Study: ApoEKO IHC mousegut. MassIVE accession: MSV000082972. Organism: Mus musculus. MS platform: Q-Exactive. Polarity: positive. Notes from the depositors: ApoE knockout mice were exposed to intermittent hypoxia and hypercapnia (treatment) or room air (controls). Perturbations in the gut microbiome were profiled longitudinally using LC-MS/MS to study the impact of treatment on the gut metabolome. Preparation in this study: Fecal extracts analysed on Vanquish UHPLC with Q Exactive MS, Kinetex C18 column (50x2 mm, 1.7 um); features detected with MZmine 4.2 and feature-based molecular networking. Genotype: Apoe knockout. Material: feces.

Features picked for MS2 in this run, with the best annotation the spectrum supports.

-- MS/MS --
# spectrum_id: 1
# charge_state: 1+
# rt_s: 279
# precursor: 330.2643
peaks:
peak 189.113 100 C9H17O4+ (loss of C9H19N)
peak 125.097 75 C8H13O+
peak 277.217 74 C18H29O2+ (loss of 2 H2O + NH3)
peak 97.101 61 C7H13+
peak 99.081 58 C6H11O+
peak 71.086 49 C5H11+
peak 81.070 39 C6H9+
peak 95.086 36 C7H11+
peak 151.112 31 C10H15O+ (loss of C8H21NO3)
peak 83.086 26 C6H11+
peak 161.133 25 C12H17+ (loss of C6H19NO4)
peak 67.055 24 C5H7+
peak 179.144 22 C12H19O+ (loss of C6H17NO3)
peak 109.102 21 C8H13+
peak 107.086 21 C8H11+
peak 171.102 20 C9H15O3+ (loss of C9H21NO)
peak 279.232 16
peak 278.220 15
peak 93.070 15 C7H9+
peak 295.227 14 C18H31O3+ (loss of H2O + NH3)
peak 163.112 13 C11H15O+ (loss of C7H21NO3)
peak 133.102 13 C10H13+ (loss of C8H23NO4)
Interpretation: Ion formula C18H36NO4+; adduct and structure open. Class: Fatty Acyls. Confidence 1.00.

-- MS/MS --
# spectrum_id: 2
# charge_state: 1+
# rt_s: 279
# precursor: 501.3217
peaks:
peak 175.149 100 C13H19+
peak 149.097 100
peak 95.086 76 C7H11+
peak 173.133 74 C13H17+
peak 159.117 64 C12H15+
peak 185.133 62 C14H17+
peak 119.086 62 C9H11+
peak 147.117 60 C11H15+
peak 455.316 59
peak 161.133 59 C12H17+
peak 109.102 55 C8H13+
peak 121.102 55 C9H13+
peak 437.306 55 C29H41O3+ (loss of CH2O2 + H2O)
peak 187.149 53 C14H19+
peak 145.102 53 C11H13+
peak 199.149 51 C15H19+
peak 135.117 50 C10H15+
peak 107.086 49 C8H11+
peak 133.102 44 C10H13+
peak 483.310 43
peak 233.154 42
peak 221.154 38 C14H21O2+
Interpretation: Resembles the [M+H]+ spectrum of ilexgeninA (CC1CCC2(C(=O)O)CCC3(C)C(=CCC4C5(C)CCC(O)C(C)(C(=O)O)C5CCC43C)C2C1(C)O, m/z 503.3367); the precursor differs by -H2. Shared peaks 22, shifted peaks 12. So [M+H]+ of C30H44O6. The scaffold is a hypothesis.

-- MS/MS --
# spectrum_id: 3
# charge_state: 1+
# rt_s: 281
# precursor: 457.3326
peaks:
peak 95.086 100 C7H11+
peak 107.086 64 C8H11+
peak 109.102 64 C8H13+
peak 133.102 55 C10H13+
peak 121.102 54 C9H13+
peak 81.070 53 C6H9+
peak 175.149 52 C13H19+
peak 147.117 50 C11H15+
peak 189.165 48 C14H21+
peak 119.086 47 C9H11+
peak 135.117 47 C10H15+
peak 149.133 42 C11H17+
peak 187.149 42 C14H19+
peak 161.133 41 C12H17+
peak 173.133 40 C13H17+
peak 163.148 39 C12H19+
peak 159.117 37 C12H15+
peak 93.070 36 C7H9+
peak 85.029 34
peak 201.165 34 C15H21+
peak 145.102 33 C11H13+
peak 203.180 28 C15H23+
Interpretation: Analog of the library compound (CC(=CCCC(C)C1CCC2(C)C3=CCC4C(C)(C)C(=O)CCC4(C)C3CCC12C)C(=O)O); mass difference +1.9793, +O -CH2. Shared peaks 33, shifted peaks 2. So [M+H]+ of C29H44O4. The formula is firmer than the structure.

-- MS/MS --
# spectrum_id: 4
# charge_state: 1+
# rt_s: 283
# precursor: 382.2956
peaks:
peak 85.029 100 C4H5O2+
peak 382.296 81 C22H40NO4+ (precursor)
peak 69.070 62 C5H9+
peak 60.081 24 C3H10N+
peak 109.102 21 C8H13+
peak 123.117 20 C9H15+
peak 83.086 7 C6H11+
peak 144.102 7 C7H14NO2+
peak 97.101 7 C7H13+
peak 81.070 6 C6H9+
peak 95.086 6 C7H11+
peak 153.128 6 C10H17O+
peak 203.180 6 C15H23+ (loss of C7H17NO4)
peak 139.112 5 C9H15O+
peak 86.032 5
peak 255.159 4 C14H23O4+ (loss of C8H17N)
peak 111.117 4
peak 70.074 4
peak 147.117 4
peak 241.144 3
peak 165.128 3
peak 55.055 3
Interpretation: acylcarnitine; CAR 15:2; C22H39NO4; [M+H]+.

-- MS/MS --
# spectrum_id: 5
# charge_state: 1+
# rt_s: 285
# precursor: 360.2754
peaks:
peak 275.201 100 C18H27O2+ (loss of CH11NO3)
peak 173.118 80 C9H17O3+ (loss of C10H21NO2)
peak 293.211 69 C18H29O3+ (loss of CH9NO2)
peak 109.102 68 C8H13+
peak 193.123 48 C12H17O2+ (loss of C7H21NO3)
peak 95.086 48 C7H11+
peak 81.070 47 C6H9+
peak 307.227 44 C19H31O3+ (loss of 2 H2O + NH3)
peak 155.107 43 C9H15O2+
peak 187.134 40 C10H19O3+ (loss of C9H19NO2)
peak 67.055 39 C5H7+
peak 125.097 30 C8H13O+
peak 97.101 29 C7H13+
peak 93.070 29 C7H9+
peak 119.086 29 C9H11+
peak 211.134 29
peak 83.086 28 C6H11+
peak 324.262 27
peak 107.086 27 C8H11+
peak 133.102 26 C10H13+
peak 121.102 26 C9H13+
peak 71.086 26 C5H11+
Interpretation: Likely formula C19H34O5 ([M+NH4]+, ion C19H38NO5+). Class: Fatty Acyls. Confidence 0.97.

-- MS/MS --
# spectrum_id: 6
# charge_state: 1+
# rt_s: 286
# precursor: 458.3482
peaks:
peak 85.029 100 C4H5O2+
peak 458.348 65 C25H48NO6+ (precursor)
peak 60.081 18 C3H10N+
peak 315.254 17 C18H35O4+ (loss of C7H13NO2)
peak 95.086 12 C7H11+
peak 81.070 9 C6H9+
peak 109.102 8 C8H13+
peak 121.102 7 C9H13+
peak 144.102 6 C7H14NO2+
peak 107.086 6 C8H11+
peak 123.117 6 C9H15+
peak 135.117 5 C10H15+
peak 149.133 5 C11H17+
peak 83.086 5 C6H11+
peak 86.032 4
peak 151.076 4 C9H11O2+
peak 119.086 4
peak 69.070 4
peak 251.237 4
peak 97.101 4
peak 161.133 4
peak 149.097 4
Interpretation: Level 3: CAR 18:1;O2 | C25H47NO6 | [M+H]+.

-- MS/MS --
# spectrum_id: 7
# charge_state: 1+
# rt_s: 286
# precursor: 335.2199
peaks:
peak 335.220 100 C18H32NaO4+ (precursor)
peak 81.070 2 C6H9+
peak 95.086 2 C7H11+
peak 151.112 2 C10H15O+ (loss of C8H17NaO3)
peak 107.086 2 C8H11+
peak 195.100 2 C9H16NaO3+ (loss of C9H16O)
peak 69.070 1 C5H9+
peak 133.102 1 C10H13+
peak 109.102 1 C8H13+
peak 93.070 1 C7H9+
peak 121.101 1 C9H13+
peak 119.086 1 C9H11+
peak 317.210 1 C18H30NaO3+ (loss of H2O)
peak 83.086 1 C6H11+
peak 123.117 1 C9H15+
peak 301.180 1
peak 105.070 1 C8H9+
peak 147.118 1 C11H15+ (loss of C7H17NaO4)
peak 135.117 1 C10H15+
peak 55.055 1 C4H7+
peak 67.055 1 C5H7+
peak 175.076 1
Interpretation: Likely formula C18H32O4 ([M+Na]+, ion C18H32NaO4+). Confidence 0.91.

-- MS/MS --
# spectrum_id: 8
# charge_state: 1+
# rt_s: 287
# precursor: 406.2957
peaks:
peak 371.259 100 C24H35O3+ (loss of H2O + NH3)
peak 325.253 68 C23H33O+ (loss of CH7NO3)
peak 372.262 30
peak 147.117 29 C11H15+
peak 353.248 22 C24H33O2+ (loss of 2 H2O + NH3)
peak 389.270 20 C24H37O4+ (loss of NH3)
peak 326.256 17
peak 145.102 12 C11H13+
peak 335.238 9 C24H31O+ (loss of H9NO3)
peak 95.086 8 C7H11+
peak 279.232 8 C18H31O2+ (loss of C6H9NO2)
peak 170.118 8 C9H16NO2+
peak 307.243 8 C23H31+ (loss of CH9NO4)
peak 280.236 8
peak 355.264 7
peak 309.258 7 C23H33+ (loss of CH7NO4)
peak 388.249 6
peak 165.128 6 C11H17O+
peak 81.070 5 C6H9+
peak 161.133 5 C12H17+
peak 390.273 5
peak 126.022 5
Interpretation: Ion formula C24H40NO4+; adduct and structure open. Class: Steroids and steroid derivatives. Confidence 1.00.

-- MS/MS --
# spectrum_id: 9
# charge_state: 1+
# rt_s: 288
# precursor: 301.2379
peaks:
peak 251.201 100 C16H27O2+ (loss of CH6O2)
peak 95.086 70 C7H11+
peak 109.102 69 C8H13+ (loss of C9H20O4)
peak 81.070 53 C6H9+
peak 67.055 37 C5H7+
peak 123.117 34 C9H15+ (loss of C8H18O4)
peak 121.102 30 C9H13+ (loss of C8H20O4)
peak 233.190 29 C16H25O+ (loss of CH8O3)
peak 133.102 28 C10H13+ (loss of C7H20O4)
peak 135.117 25 C10H15+ (loss of C7H18O4)
peak 107.086 24 C8H11+ (loss of C9H22O4)
peak 269.212 23 C16H29O3+ (loss of CH4O)
peak 215.180 23 C16H23+ (loss of CH10O4)
peak 97.101 23 C7H13+
peak 243.171 19
peak 69.070 19 C5H9+
peak 252.204 16
peak 93.070 16 C7H9+
peak 83.086 16 C6H11+
peak 125.097 14 C8H13O+ (loss of C9H20O3)
peak 149.133 13 C11H17+ (loss of C6H16O4)
peak 255.211 13
Interpretation: Likely formula C17H32O4 ([M+H]+, ion C17H33O4+). Class: Fatty Acyls. Confidence 0.98.
Candidates for C17H32O4 [M+H]+, with the chance of each: methyl 16-hydroxy-9-oxohexadecanoate, COC(=O)CCCCCCCC(=O)CCCCCCCO: 49% | methyl 16-hydroxy-8-oxohexadecanoate, COC(=O)CCCCCCC(=O)CCCCCCCCO: 5% | something else: 46%

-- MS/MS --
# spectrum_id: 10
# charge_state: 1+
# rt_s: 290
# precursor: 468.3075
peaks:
peak 184.074 100 C5H15NO4P+
peak 104.107 94 C5H14NO+
peak 355.264 23
peak 86.097 18 C5H12N+
peak 468.308 11 C22H47NO7P+ (precursor)
peak 356.267 7
peak 185.077 6
peak 125.000 6 C2H6O4P+
peak 60.081 6 C3H10N+
peak 450.299 6 C22H45NO6P+ (loss of H2O)
peak 105.111 5
peak 95.086 5 C7H11+
peak 285.243 4 C17H33O3+ (loss of C5H14NO4P)
peak 81.070 3
peak 109.102 3
peak 159.117 3
peak 121.102 2
peak 161.133 2
peak 119.086 2
peak 147.117 2
peak 85.029 2
peak 107.086 2
Interpretation: Level 3: LPC 14:0 | C22H46NO7P | [M+H]+.

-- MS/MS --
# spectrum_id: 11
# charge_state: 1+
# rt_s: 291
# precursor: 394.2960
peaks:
peak 85.029 100 C4H5O2+
peak 394.296 50 C23H40NO4+ (precursor)
peak 81.070 20 C6H9+
peak 95.086 20 C7H11+
peak 60.081 17 C3H10N+
peak 67.055 14 C5H7+
peak 109.102 12 C8H13+
peak 93.070 10 C7H9+
peak 69.070 8 C5H9+
peak 121.102 8 C9H13+
peak 79.054 6 C6H7+
peak 133.102 6 C10H13+
peak 107.086 6 C8H11+
peak 105.070 6 C8H9+
peak 135.117 6 C10H15+
peak 86.032 6
peak 123.117 6 C9H15+
peak 91.054 5 C7H7+
peak 131.086 5 C10H11+
peak 144.102 5 C7H14NO2+
peak 169.027 5
peak 165.091 5 C10H13O2+
Interpretation: Ion formula C23H40NO4+; adduct and structure open. Class: Fatty Acyls. Confidence 1.00.

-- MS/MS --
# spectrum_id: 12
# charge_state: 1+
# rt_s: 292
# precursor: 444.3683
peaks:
peak 85.029 100 C4H5O2+
peak 444.369 27 C25H50NO5+ (precursor)
peak 119.086 21 C9H11+
peak 60.081 17 C3H10N+
peak 287.222 11 C16H31O4+ (loss of C9H19NO)
peak 135.081 7 C9H11O+
peak 95.086 6 C7H11+
peak 109.102 5 C8H13+
peak 144.102 5 C7H14NO2+
peak 81.070 5 C6H9+
peak 86.032 4
peak 121.102 4
peak 83.086 4
peak 205.196 4
peak 69.070 3
peak 149.133 3
peak 107.086 3
peak 135.117 3
peak 223.206 3
peak 97.101 3
peak 67.055 3
peak 123.117 2
Interpretation: [M+H]+ of CAR 18:0;O, C25H49NO5 (rule-based lipid annotation).

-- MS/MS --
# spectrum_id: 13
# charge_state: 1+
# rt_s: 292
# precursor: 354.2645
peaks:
peak 322.238 100 C19H32NO3+ (loss of CH4O)
peak 95.086 98 C7H11+
peak 354.264 96 C20H36NO4+ (precursor)
peak 81.070 94 C6H9+
peak 154.123 76 C9H16NO+
peak 109.102 70 C8H13+
peak 294.243 69 C18H32NO2+ (loss of C2H4O2)
peak 93.070 60 C7H9+
peak 107.086 56 C8H11+
peak 336.255 52 C20H34NO3+ (loss of H2O)
peak 67.055 51 C5H7+
peak 121.102 45 C9H13+
peak 119.086 43 C9H11+
peak 135.117 42 C10H15+
peak 133.102 40 C10H13+
peak 105.070 40 C8H9+
peak 69.070 40 C5H9+
peak 85.029 39 C4H5O2+
peak 60.045 37 C2H6NO+
peak 172.134 36 C9H18NO2+ (loss of C11H18O2)
peak 83.086 34 C6H11+
peak 109.065 34 C7H9O+
Interpretation: Ion formula C20H36NO4+; adduct and structure open. Confidence 1.00.

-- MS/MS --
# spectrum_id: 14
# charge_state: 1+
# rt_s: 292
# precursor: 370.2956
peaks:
peak 85.029 100 C4H5O2+
peak 370.296 34 C21H40NO4+ (precursor)
peak 60.081 11 C3H10N+
peak 86.032 5
peak 311.222 4 C18H31O4+ (loss of C3H9N)
peak 121.102 3
peak 144.102 3
peak 191.180 2
peak 109.102 2
peak 135.117 2
peak 209.191 2
peak 95.086 2
peak 69.070 2
peak 81.070 1
peak 83.086 1
peak 107.086 1
Interpretation: acylcarnitine; CAR 14:1; C21H39NO4; [M+H]+. The chain is known only by its carbons and double bonds.

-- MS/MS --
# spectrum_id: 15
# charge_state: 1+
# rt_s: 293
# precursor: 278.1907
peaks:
peak 278.191 100 C20H24N+ (precursor)
peak 233.133 40 C18H17+ (loss of C2H7N)
peak 91.054 37 C7H7+ (loss of C13H17N)
peak 81.070 36 C6H9+ (loss of C14H15N)
peak 95.086 35 C7H11+ (loss of C13H13N)
peak 105.070 31 C8H9+ (loss of C12H15N)
peak 117.070 28 C9H9+ (loss of C11H15N)
peak 67.055 23 C5H7+
peak 109.102 18 C8H13+ (loss of C12H11N)
peak 121.102 17 C9H13+ (loss of C11H11N)
peak 191.086 15 C15H11+ (loss of C5H13N)
peak 93.070 13 C7H9+ (loss of C13H15N)
peak 135.117 11 C10H15+ (loss of C10H9N)
peak 107.086 11 C8H11+ (loss of C12H13N)
peak 69.070 11 C5H9+
peak 123.117 9 C9H15+ (loss of C11H9N)
peak 234.136 9
peak 84.081 8 C5H10N+ (loss of C15H14)
peak 155.086 8 C12H11+ (loss of C8H13N)
peak 261.222 8
peak 79.055 8 C6H7+ (loss of C14H17N)
peak 161.133 8 C12H17+ (loss of C8H7N)
Interpretation: Ion formula C20H24N+; adduct and structure open. Class: Dibenzocycloheptenes. Confidence 1.00.

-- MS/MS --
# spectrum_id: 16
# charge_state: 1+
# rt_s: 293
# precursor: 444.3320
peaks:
peak 85.029 100 C4H5O2+
peak 444.333 32 C24H46NO6+ (precursor)
peak 119.086 30 C9H11+
peak 60.081 17 C3H10N+
peak 287.222 13 C16H31O4+ (loss of C8H15NO2)
peak 95.086 13 C7H11+
peak 151.076 10 C9H11O2+
peak 81.070 10 C6H9+
peak 191.107 8 C12H15O2+
peak 135.081 8 C9H11O+
peak 121.102 8 C9H13+
peak 109.102 8 C8H13+
peak 107.086 8 C8H11+
peak 135.117 7 C10H15+
peak 149.097 5 C10H13O+
peak 69.070 5 C5H9+
peak 149.133 5 C11H17+
peak 144.102 5 C7H14NO2+
peak 133.102 5 C10H13+
peak 123.117 5 C9H15+
peak 177.164 5 C13H21+
peak 93.070 4 C7H9+
Interpretation: Level 3: CAR 17:1;O2 | C24H45NO6 | [M+H]+.

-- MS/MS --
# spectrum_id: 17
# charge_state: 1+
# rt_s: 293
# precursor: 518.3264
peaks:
peak 184.074 100 C5H15NO4P+
peak 104.107 88 C5H14NO+
peak 86.097 22 C5H12N+
peak 125.000 8 C2H6O4P+
peak 518.326 8 C26H49NO7P+ (precursor)
peak 60.081 6 C3H10N+
peak 185.077 5
peak 264.269 5 C18H34N+
peak 105.111 5
peak 500.314 4
peak 81.070 2
peak 252.269 2
peak 95.086 1
peak 93.070 1
peak 87.100 1
peak 67.055 1
peak 501.320 1
Interpretation: lysophosphatidylcholine; LPC 18:3; C26H48NO7P; [M+H]+. The chain is known only by its carbons and double bonds.

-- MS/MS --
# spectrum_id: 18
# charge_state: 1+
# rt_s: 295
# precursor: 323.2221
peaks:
peak 123.045 100 C7H7O2+
peak 305.212 48 C19H29O3+ (loss of H2O)
peak 95.086 13 C7H11+
peak 306.215 11
peak 81.070 11 C6H9+
peak 69.070 8 C5H9+
peak 137.060 8 C8H9O2+ (loss of C11H22O2)
peak 124.048 7
peak 107.086 7 C8H11+
peak 93.070 7 C7H9+
peak 109.102 7 C8H13+
peak 83.086 6 C6H11+
peak 67.055 6 C5H7+
peak 111.044 6 C6H7O2+
peak 97.101 6 C7H13+
peak 163.076 6 C10H11O2+ (loss of C9H20O2)
peak 121.102 5 C9H13+
peak 275.201 5 C18H27O2+ (loss of CH4O2)
peak 111.081 5 C7H11O+
peak 71.086 5 C5H11+
peak 62.061 5
peak 277.217 5 C18H29O2+ (loss of CH2O2)
Interpretation: Likely formula C19H30O4 ([M+H]+, ion C19H31O4+). Confidence 0.96.
Candidates for C19H30O4 [M+H]+, with the chance of each: O=C(O)CCCCCCCCCCCCc1cc(O)cc(O)c1 (in silico): 17% | something else: 83%

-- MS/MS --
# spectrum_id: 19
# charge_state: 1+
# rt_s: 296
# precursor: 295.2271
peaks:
peak 81.070 100 C6H9+
peak 277.217 93 C18H29O2+ (loss of H2O)
peak 67.055 86 C5H7+
peak 95.086 78 C7H11+
peak 93.070 66 C7H9+
peak 109.102 52 C8H13+ (loss of C10H18O3)
peak 97.101 49 C7H13+ (loss of C11H18O3)
peak 107.086 49 C8H11+ (loss of C10H20O3)
peak 83.086 44 C6H11+
peak 69.070 43 C5H9+
peak 295.227 43 C18H31O3+ (precursor)
peak 121.102 42 C9H13+ (loss of C9H18O3)
peak 125.097 41 C8H13O+ (loss of C10H18O2)
peak 79.055 39 C6H7+
peak 135.117 38 C10H15+ (loss of C8H16O3)
peak 55.055 37 C4H7+
peak 71.086 34 C5H11+
peak 133.102 32 C10H13+ (loss of C8H18O3)
peak 119.086 29 C9H11+ (loss of C9H20O3)
peak 99.081 29 C6H11O+ (loss of C12H20O2)
peak 161.133 26 C12H17+ (loss of C6H14O3)
peak 147.117 26 C11H15+ (loss of C7H16O3)
Interpretation: Ion formula C18H31O3+; adduct and structure open. Confidence 1.00.

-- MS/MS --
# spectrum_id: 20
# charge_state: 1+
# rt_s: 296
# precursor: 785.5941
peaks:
peak 357.279 100 C24H37O2+
peak 358.283 26
peak 339.269 14 C24H35O+
peak 215.180 10 C16H23+
peak 135.117 9 C10H15+
peak 195.139 7 C12H19O2+
peak 81.070 7 C6H9+
peak 149.133 7 C11H17+
peak 175.149 6 C13H19+
peak 161.133 6 C12H17+
peak 221.154 6 C14H21O2+
peak 321.258 6 C24H33+
peak 95.086 6 C7H11+
peak 247.170 6 C16H23O2+
peak 243.211 5 C18H27+
peak 147.117 5 C11H15+
peak 121.102 5 C9H13+
peak 189.164 5 C14H21+
peak 229.195 5 C17H25+
peak 109.101 5 C8H13+
peak 107.086 5 C8H11+
peak 275.201 4 C18H27O2+
Interpretation: Ion formula C48H81O8+; adduct and structure open. Class: Steroids and steroid derivatives. Confidence 1.00.
Candidates for C24H40O4 [2M+H]+, with the chance of each: Deoxycholic acid, CC(CCC(=O)O)C1CCC2C3CCC4CC(O)CCC4(C)C3CC(O)C12C: 30% | ChenoDeoxyCholic acid, CC(CCC(=O)O)C1CCC2C3C(O)CC4CC(O)CCC4(C)C3CCC12C: 13% | Hyodeoxycholic acid, CC(CCC(=O)O)C1CCC2C3CC(O)C4CC(O)CCC4(C)C3CCC12C: 5% | CC(CCC(=O)O)C1CCC2C3CCC4CC(O)CCC4(C)C3C(O)CC12C: 4% | 1beta,3alpha-Dihydroxy-5beta-cholan-24-oic Acid, CC(CCC(=O)O)C1CCC2C3CCC4CC(O)CC(O)C4(C)C3CCC12C: 3% | something else: 45%

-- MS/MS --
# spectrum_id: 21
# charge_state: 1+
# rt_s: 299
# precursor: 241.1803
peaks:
peak 71.050 100 C4H7O+ (loss of C10H18O2)
peak 81.070 32 C6H9+ (loss of C8H16O3)
peak 159.117 21 C12H15+ (loss of C2H10O3)
peak 93.070 20 C7H9+ (loss of C7H16O3)
peak 95.086 19 C7H11+ (loss of C7H14O3)
peak 135.117 18 C10H15+ (loss of C4H10O3)
peak 67.055 16 C5H7+ (loss of C9H18O3)
peak 149.133 14 C11H17+ (loss of C3H8O3)
peak 177.128 12 C12H17O+ (loss of C2H8O2)
peak 159.969 12
peak 177.980 9
peak 107.086 8 C8H11+ (loss of C6H14O3)
peak 133.102 7
peak 131.086 7 C10H11+ (loss of C4H14O3)
peak 79.054 6 C6H7+ (loss of C8H18O3)
peak 117.070 6 C9H9+ (loss of C5H16O3)
peak 85.065 6 C5H9O+ (loss of C9H16O2)
peak 111.081 5 C7H11O+ (loss of C7H14O2)
peak 72.053 5
peak 69.070 5 C5H9+ (loss of C9H16O3)
peak 83.086 5 C6H11+ (loss of C8H14O3)
peak 131.975 5
Interpretation: Ion formula C14H25O3+; adduct and structure open. Confidence 0.99.

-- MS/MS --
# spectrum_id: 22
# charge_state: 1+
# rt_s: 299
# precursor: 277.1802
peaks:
peak 137.060 100 C8H9O2+ (loss of C9H16O)
peak 233.133 33
peak 91.054 31 C7H7+ (loss of C10H18O3)
peak 105.070 27 C8H9+ (loss of C9H16O3)
peak 81.070 26 C6H9+ (loss of C11H16O3)
peak 117.070 23 C9H9+ (loss of C8H16O3)
peak 121.102 15 C9H13+ (loss of C8H12O3)
peak 135.117 15 C10H15+ (loss of C7H10O3)
peak 111.044 15 C6H7O2+ (loss of C11H18O)
peak 93.070 14 C7H9+ (loss of C10H16O3)
peak 95.086 14 C7H11+ (loss of C10H14O3)
peak 107.086 12 C8H11+ (loss of C9H14O3)
peak 191.086 11
peak 67.055 10 C5H7+
peak 138.064 9
peak 277.180 9 C17H25O3+ (precursor)
peak 147.117 8 C11H15+ (loss of C6H10O3)
peak 79.055 8 C6H7+ (loss of C11H18O3)
peak 149.133 8 C11H17+ (loss of C6H8O3)
peak 109.102 8 C8H13+ (loss of C9H12O3)
peak 84.081 7
peak 231.175 7 C16H23O+ (loss of CH2O2)
Interpretation: Ion formula C17H25O3+; adduct and structure open. Confidence 1.00.

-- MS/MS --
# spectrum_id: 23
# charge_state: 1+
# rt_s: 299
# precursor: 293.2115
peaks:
peak 293.212 100 C18H29O3+ (precursor)
peak 137.060 17
peak 277.180 7
peak 81.070 5 C6H9+
peak 95.086 5 C7H11+ (loss of C11H18O3)
peak 151.112 4 C10H15O+ (loss of C8H14O2)
peak 67.055 4 C5H7+
peak 71.086 3 C5H11+
peak 93.070 3 C7H9+
peak 107.086 3 C8H11+ (loss of C10H18O3)
peak 121.102 3 C9H13+ (loss of C9H16O3)
peak 275.201 3 C18H27O2+ (loss of H2O)
peak 109.102 3 C8H13+ (loss of C10H16O3)
peak 99.081 2 C6H11O+ (loss of C12H18O2)
peak 135.117 2 C10H15+ (loss of C8H14O3)
peak 111.044 2
peak 231.175 2
peak 95.049 2 C6H7O+ (loss of C12H22O2)
peak 79.055 2 C6H7+
peak 69.070 2 C5H9+
peak 97.101 2 C7H13+ (loss of C11H16O3)
peak 249.185 2
Interpretation: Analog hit: FA 18:3;O | [M+H]+ | delta -2.0157 | -H2. 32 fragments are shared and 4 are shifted. Formula C18H28O3, [M+H]+. Treat the relationship as a lead only.

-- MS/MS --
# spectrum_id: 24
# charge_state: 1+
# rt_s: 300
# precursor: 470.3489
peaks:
peak 85.029 100 C4H5O2+
peak 470.349 67 C26H48NO6+ (precursor)
peak 299.259 48 C18H35O3+ (loss of C8H13NO3)
peak 60.081 26 C3H10N+
peak 121.102 24 C9H13+
peak 277.217 19 C18H29O2+ (loss of C8H19NO4)
peak 95.086 19 C7H11+
peak 135.117 18 C10H15+
peak 308.259 16 C19H34NO2+ (loss of C7H14O4)
peak 81.070 16 C6H9+
peak 109.102 10 C8H13+
peak 69.070 10 C5H9+
peak 107.086 10 C8H11+
peak 144.102 9 C7H14NO2+
peak 67.055 8 C5H7+
peak 379.249 8
peak 83.086 8 C6H11+
peak 93.070 7 C7H9+
peak 300.262 7
peak 97.101 7 C7H13+
peak 155.011 7
peak 133.102 7 C10H13+
Interpretation: CAR 19:2;O2, C26H47NO6, [M+H]+; acylcarnitine by its class-specific fragments.

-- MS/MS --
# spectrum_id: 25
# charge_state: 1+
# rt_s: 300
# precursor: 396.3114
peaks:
peak 85.029 100 C4H5O2+
peak 396.312 42 C23H42NO4+ (precursor)
peak 60.081 16 C3H10N+
peak 69.070 7 C5H9+
peak 95.086 4 C7H11+
peak 86.032 4
peak 81.070 4 C6H9+
peak 83.086 4
peak 144.102 3
peak 55.055 3
peak 97.101 3
peak 109.102 3
peak 217.195 2
peak 133.102 2
peak 67.055 2
peak 147.117 2
peak 119.086 2
peak 121.102 2
peak 57.034 2
peak 135.117 1
peak 107.086 1
peak 161.133 1
Interpretation: Fragments are those of a acylcarnitine. Mass fits CAR 16:2, C23H41NO4, as [M+H]+.
